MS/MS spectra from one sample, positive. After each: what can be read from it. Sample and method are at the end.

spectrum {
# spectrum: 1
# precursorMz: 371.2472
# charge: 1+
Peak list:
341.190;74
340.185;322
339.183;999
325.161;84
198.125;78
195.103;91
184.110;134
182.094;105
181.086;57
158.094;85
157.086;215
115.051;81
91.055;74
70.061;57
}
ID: No confident match or formula. RT = 170 s

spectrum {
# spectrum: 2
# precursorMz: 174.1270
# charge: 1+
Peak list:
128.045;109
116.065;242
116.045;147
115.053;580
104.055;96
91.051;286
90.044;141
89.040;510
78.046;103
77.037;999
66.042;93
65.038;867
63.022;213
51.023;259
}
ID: Fragment formulas: 77.037 C6H5+, 65.038 C5H5+. The ion is C12H16N+. RT = 173 s

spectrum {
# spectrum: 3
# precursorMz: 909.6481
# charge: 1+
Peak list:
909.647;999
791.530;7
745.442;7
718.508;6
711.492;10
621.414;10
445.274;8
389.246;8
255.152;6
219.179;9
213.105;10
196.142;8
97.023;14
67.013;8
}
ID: Unassigned. RT = 179 s

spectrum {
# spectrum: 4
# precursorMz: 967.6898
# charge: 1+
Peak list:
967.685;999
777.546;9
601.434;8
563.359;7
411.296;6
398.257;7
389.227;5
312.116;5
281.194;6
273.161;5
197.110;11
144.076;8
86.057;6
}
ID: No confident match or formula. RT = 181 s

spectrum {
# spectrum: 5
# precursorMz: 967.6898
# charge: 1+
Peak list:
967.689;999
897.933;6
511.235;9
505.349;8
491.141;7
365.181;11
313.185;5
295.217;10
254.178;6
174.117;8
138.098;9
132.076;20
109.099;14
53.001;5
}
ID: No annotation. RT = 183 s

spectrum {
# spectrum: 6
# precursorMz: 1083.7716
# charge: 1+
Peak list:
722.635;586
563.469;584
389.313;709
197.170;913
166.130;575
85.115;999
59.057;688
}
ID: No confident match or formula. RT = 187 s

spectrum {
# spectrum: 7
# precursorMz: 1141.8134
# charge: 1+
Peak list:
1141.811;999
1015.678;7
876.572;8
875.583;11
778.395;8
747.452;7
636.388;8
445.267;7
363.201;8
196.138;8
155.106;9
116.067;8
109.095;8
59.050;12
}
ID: No annotation. RT = 191 s

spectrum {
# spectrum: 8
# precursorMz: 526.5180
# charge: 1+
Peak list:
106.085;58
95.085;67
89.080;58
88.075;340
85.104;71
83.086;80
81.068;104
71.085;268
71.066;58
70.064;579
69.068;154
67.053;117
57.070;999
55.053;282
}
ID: The ion is C33H68NO3+. RT = 191 s

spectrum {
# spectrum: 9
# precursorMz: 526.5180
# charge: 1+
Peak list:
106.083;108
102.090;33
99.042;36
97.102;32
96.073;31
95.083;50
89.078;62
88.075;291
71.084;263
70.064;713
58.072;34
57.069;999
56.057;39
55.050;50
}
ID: The ion is C33H68NO3+. RT = 192 s

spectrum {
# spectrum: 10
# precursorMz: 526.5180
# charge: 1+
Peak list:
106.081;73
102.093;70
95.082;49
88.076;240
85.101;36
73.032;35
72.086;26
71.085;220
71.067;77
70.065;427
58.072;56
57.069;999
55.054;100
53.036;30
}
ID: The ion is C33H68NO3+. RT = 192 s

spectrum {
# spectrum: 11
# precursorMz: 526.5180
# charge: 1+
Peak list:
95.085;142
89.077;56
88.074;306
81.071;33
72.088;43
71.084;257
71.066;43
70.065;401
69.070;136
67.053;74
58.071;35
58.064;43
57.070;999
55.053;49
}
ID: The ion is C33H68NO3+. RT = 193 s

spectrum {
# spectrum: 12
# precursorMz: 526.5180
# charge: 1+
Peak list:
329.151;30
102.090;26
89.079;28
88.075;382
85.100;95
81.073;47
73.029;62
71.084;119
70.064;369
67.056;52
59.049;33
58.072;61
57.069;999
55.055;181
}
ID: Assigned ions: 71.084 C5H11+, 57.069 C4H9+, 55.055 C4H7+. The ion is C33H68NO3+. RT = 193 s

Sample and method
Species: Antarctic bacteria
Acquired on: Agilent QTOF
Sample metadata: medium: M2
Data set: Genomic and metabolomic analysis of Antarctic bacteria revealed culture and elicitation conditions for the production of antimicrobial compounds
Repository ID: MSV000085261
